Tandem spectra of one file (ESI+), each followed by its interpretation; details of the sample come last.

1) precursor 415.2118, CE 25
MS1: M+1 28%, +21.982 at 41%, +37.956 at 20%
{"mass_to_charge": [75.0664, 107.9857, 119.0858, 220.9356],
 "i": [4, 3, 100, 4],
 "label": ["", "", "C9H11+", ""]}
What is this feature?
The ion is C24H31O6+. Confidence 0.92. RT = 1404 s.
Chance of each structure: Schizandrin, COc1cc2c(c(OC)c1OC)-c1c(cc(OC)c(OC)c1OC)CC(C)(O)C(C)C2 as [M+H-H2O]+, p=0.30; Dimethyldibenzylidene sorbitol, Cc1ccc(C2OC3COC(c4ccc(C)c(C)c4)OC3C(C(O)CO)O2)cc1C as [M+H]+, p=0.07; CCc1ccc(C2OC3COC(c4ccc(CC)cc4)OC3C(C(O)CO)O2)cc1 as [M+H]+, p=0.04; none of these, p=0.59

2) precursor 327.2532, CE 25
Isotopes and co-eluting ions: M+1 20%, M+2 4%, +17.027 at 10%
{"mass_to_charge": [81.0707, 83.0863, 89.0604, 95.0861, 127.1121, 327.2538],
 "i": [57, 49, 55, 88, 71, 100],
 "label": ["C6H9+", "C6H11+", "", "C7H11+", "C8H15O+", "C19H35O4+ precursor"]}
What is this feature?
The ion is C19H35O4+. Confidence 1.00. RT = 1389 s.
Chance of each structure for C19H36O5 [M+H-H2O]+: bempedoic acid, CC(C)(CCCCCC(O)CCCCCC(C)(C)C(=O)O)C(=O)O, p=0.30; none of these, p=0.70

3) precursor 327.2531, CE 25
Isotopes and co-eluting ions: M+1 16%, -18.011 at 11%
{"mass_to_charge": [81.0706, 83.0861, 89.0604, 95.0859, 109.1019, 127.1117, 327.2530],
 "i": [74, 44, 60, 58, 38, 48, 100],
 "label": ["C6H9+", "C6H11+", "", "C7H11+", "C8H13+", "C8H15O+", "C19H35O4+ precursor"]}
Annotation?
The ion is C19H35O4+. Confidence 1.00. RT = 1431 s

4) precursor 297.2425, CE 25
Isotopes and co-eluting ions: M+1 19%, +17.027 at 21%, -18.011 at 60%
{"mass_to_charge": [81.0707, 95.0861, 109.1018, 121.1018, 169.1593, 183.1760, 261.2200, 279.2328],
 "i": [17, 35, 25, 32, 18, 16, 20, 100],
 "label": ["C6H9+", "C7H11+", "C8H13+ (loss of C10H20O3)", "C9H13+ (loss of C9H20O3)", "C11H21O+ (loss of C7H12O2)", "C12H23O+ (loss of C6H10O2)", "", "C18H31O2+ (loss of H2O)"]}
What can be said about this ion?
The ion is C18H33O3+. Confidence 1.00. RT = 1395 s

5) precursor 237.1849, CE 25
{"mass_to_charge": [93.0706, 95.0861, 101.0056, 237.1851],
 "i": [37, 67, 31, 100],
 "label": ["C7H9+ (loss of C8H16O2)", "C7H11+ (loss of C8H14O2)", "", "C15H25O2+ precursor"]}
Which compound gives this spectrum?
The ion is C15H25O2+. Confidence 0.99. RT = 1429 s.
Chance of each structure for C15H24O2 [M+H]+: Latia luciferin, CC(=COC=O)CCC1=C(C)CCCC1(C)C, p=0.12; none of these, p=0.88

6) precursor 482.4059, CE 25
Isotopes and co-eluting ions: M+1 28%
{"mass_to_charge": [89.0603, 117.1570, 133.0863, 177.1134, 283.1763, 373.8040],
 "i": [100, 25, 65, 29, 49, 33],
 "label": ["", "", "", "", "C12H27O7+ (loss of C13H29N)", ""]}
What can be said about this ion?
C25H56NO7+; most likely C25H52O7 as [M+NH4]+. No structure assigned. Likely class: Organooxygen compounds. Confidence 0.91. RT = 1432 s.
Chance of each structure for C25H52O7 [M+NH4]+: CCCCCCCCCCCCCOCCOCCOCCOCCOCCOCCO, p=0.28; CCCCCCCCCCCC(C)OCCOCCOCCOCCOCCOCCO (in silico), p=0.06; none of these, p=0.66

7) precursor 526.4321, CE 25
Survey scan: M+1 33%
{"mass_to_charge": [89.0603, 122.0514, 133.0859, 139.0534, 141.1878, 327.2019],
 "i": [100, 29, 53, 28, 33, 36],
 "label": ["", "", "", "", "", "C14H31O8+ (loss of C13H29N)"]}
Identity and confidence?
C27H60NO8+; most likely C27H56O8 as [M+NH4]+. No structure assigned. Likely class: Organooxygen compounds. Confidence 0.94. RT = 1437 s.
Chance of each structure for C27H56O8 [M+NH4]+: CCCCCCCCCCCCCOCCOCCOCCOCCOCCOCCOCCO, p=0.30; CC(C)CCCCCCCCCCOCCOCCOCCOCCOCCOCCOCCO, p=0.07; CCCCCCCCCCCC(C)OCCOCCOCCOCCOCCOCCOCCO (in silico), p=0.04; none of these, p=0.59

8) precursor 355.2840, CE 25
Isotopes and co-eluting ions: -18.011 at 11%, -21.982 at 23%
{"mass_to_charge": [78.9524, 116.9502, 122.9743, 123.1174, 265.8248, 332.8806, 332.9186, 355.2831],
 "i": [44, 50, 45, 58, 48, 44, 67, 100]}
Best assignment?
Unassigned. RT = 1417 s

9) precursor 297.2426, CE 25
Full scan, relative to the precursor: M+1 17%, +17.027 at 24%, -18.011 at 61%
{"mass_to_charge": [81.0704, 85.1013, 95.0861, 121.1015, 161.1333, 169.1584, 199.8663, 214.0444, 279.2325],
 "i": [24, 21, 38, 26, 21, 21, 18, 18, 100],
 "label": ["C6H9+", "C6H13+", "C7H11+", "C9H13+ (loss of C9H20O3)", "C12H17+ (loss of C6H16O3)", "", "", "", "C18H31O2+ (loss of H2O)"]}
Identity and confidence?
The ion is C18H33O3+. Confidence 1.00. RT = 1360 s

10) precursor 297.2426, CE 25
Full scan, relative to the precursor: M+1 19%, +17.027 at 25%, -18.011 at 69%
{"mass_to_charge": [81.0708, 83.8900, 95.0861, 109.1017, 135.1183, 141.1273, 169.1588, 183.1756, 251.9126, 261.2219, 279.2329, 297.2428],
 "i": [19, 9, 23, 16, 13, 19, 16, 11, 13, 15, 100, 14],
 "label": ["C6H9+", "", "C7H11+", "C8H13+ (loss of C10H20O3)", "C10H15+ (loss of C8H18O3)", "C9H17O+ (loss of C9H16O2)", "C11H21O+ (loss of C7H12O2)", "C12H23O+ (loss of C6H10O2)", "", "C18H29O+ (loss of 2 H2O)", "C18H31O2+ (loss of H2O)", "C18H33O3+ precursor"]}
What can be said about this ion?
The ion is C18H33O3+. Confidence 1.00. RT = 1382 s

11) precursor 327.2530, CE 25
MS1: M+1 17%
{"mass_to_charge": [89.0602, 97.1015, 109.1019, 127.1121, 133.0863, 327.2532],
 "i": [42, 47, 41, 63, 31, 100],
 "label": ["", "C7H13+", "C8H13+", "C8H15O+", "", "C19H35O4+ precursor"]}
What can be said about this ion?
The ion is C19H35O4+. Confidence 0.98. RT = 1397 s

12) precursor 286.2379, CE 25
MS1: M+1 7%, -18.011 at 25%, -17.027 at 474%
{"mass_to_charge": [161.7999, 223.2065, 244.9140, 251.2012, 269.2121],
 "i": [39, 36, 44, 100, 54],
 "label": ["", "C15H27O+ (loss of CH5NO2)", "", "C16H27O2+ (loss of H2O + NH3)", "C16H29O3+ (loss of NH3)"]}
Identity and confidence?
The ion is C16H32NO3+. Confidence 0.96. RT = 1356 s.
Chance of each structure for C16H28O3 [M+NH4]+: 3-oxo-2-pentyl-cyclopentanehexanoic acid, CCCCCC1C(=O)CCC1CCCCCC(=O)O, p=0.12; none of these, p=0.88

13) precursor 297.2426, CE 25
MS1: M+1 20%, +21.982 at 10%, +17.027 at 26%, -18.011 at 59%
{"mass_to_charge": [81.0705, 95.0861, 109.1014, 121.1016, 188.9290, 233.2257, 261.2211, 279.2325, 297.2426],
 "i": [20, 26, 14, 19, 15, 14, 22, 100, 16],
 "label": ["C6H9+", "C7H11+", "C8H13+ (loss of C10H20O3)", "C9H13+ (loss of C9H20O3)", "", "", "", "C18H31O2+ (loss of H2O)", "C18H33O3+ precursor"]}
What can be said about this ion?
The ion is C18H33O3+. Confidence 1.00. RT = 1402 s

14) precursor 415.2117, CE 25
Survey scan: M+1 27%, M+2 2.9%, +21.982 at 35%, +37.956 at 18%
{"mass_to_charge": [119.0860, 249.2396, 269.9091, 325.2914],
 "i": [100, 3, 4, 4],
 "label": ["C9H11+", "", "", ""]}
Best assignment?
The ion is C24H31O6+. Confidence 0.92. RT = 1397 s.
Chance of each structure: Schizandrin, COc1cc2c(c(OC)c1OC)-c1c(cc(OC)c(OC)c1OC)CC(C)(O)C(C)C2 as [M+H-H2O]+, p=0.30; Dimethyldibenzylidene sorbitol, Cc1ccc(C2OC3COC(c4ccc(C)c(C)c4)OC3C(C(O)CO)O2)cc1C as [M+H]+, p=0.06; CCc1ccc(C2OC3COC(c4ccc(CC)cc4)OC3C(C(O)CO)O2)cc1 as [M+H]+, p=0.04; none of these, p=0.60

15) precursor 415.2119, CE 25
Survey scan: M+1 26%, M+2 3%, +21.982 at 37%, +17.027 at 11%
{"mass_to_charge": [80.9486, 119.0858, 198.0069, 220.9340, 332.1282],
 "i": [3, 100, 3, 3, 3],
 "label": ["", "C9H11+", "", "", ""]}
Which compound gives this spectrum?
The ion is C24H31O6+. Confidence 0.92. RT = 1375 s.
Chance of each structure: Schizandrin, COc1cc2c(c(OC)c1OC)-c1c(cc(OC)c(OC)c1OC)CC(C)(O)C(C)C2 as [M+H-H2O]+, p=0.30; Dimethyldibenzylidene sorbitol, Cc1ccc(C2OC3COC(c4ccc(C)c(C)c4)OC3C(C(O)CO)O2)cc1C as [M+H]+, p=0.10; CCc1ccc(C2OC3COC(c4ccc(CC)cc4)OC3C(C(O)CO)O2)cc1 as [M+H]+, p=0.04; none of these, p=0.56

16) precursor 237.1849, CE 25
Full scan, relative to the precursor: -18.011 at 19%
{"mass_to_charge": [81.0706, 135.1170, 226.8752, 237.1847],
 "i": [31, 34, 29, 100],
 "label": ["C6H9+ (loss of C9H16O2)", "C10H15+ (loss of C5H10O2)", "", "C15H25O2+ precursor"]}
Which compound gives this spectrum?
The ion is C15H25O2+. Confidence 0.99. RT = 1393 s.
Chance of each structure for C15H24O2 [M+H]+: 1-adamantyl 2-methylbutanoate, CCC(C)C(=O)OC12CC3CC(CC(C3)C1)C2, p=0.13; C=C(C)C1CC=C(C)C(OC(=O)CC(C)C)C1, p=0.05; C=C(COC(=O)C(C)CC)C1CC=C(C)CC1, p=0.04; none of these, p=0.78

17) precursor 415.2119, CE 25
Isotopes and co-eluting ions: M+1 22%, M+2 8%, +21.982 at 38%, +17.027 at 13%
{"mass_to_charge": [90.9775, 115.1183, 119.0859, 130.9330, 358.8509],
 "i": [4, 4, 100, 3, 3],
 "label": ["", "", "C9H11+", "", ""]}
Identity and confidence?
The ion is C24H31O6+. Confidence 0.92. RT = 1390 s.
Chance of each structure: Schizandrin, COc1cc2c(c(OC)c1OC)-c1c(cc(OC)c(OC)c1OC)CC(C)(O)C(C)C2 as [M+H-H2O]+, p=0.30; Dimethyldibenzylidene sorbitol, Cc1ccc(C2OC3COC(c4ccc(C)c(C)c4)OC3C(C(O)CO)O2)cc1C as [M+H]+, p=0.10; CCc1ccc(C2OC3COC(c4ccc(CC)cc4)OC3C(C(O)CO)O2)cc1 as [M+H]+, p=0.04; none of these, p=0.56

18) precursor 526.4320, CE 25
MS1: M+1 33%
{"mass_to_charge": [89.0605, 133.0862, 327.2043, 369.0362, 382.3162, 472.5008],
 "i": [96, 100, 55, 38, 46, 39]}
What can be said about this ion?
C27H60NO8+; most likely C27H56O8 as [M+NH4]+. No structure assigned. Likely class: Organooxygen compounds. Confidence 0.94. RT = 1387 s.
Chance of each structure for C27H56O8 [M+NH4]+: CCCCCCCCCCCCCOCCOCCOCCOCCOCCOCCOCCO, p=0.30; CC(C)CCCCCCCCCCOCCOCCOCCOCCOCCOCCOCCO, p=0.07; CCCCCCCCCCCC(C)OCCOCCOCCOCCOCCOCCOCCO (in silico), p=0.04; none of these, p=0.59

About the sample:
Sample origin: Homo sapiens
Instrument: Thermo Q Exactive Orbitrap
Method: positive ion mode
Extract: methanol-chloroform lipid extraction
Medium: DMEM with 10% fetal bovine serum
Strain: RCC4
Genotype: STBD1 knockdown (shSTBD1)
Material: renal cancer cells
Study: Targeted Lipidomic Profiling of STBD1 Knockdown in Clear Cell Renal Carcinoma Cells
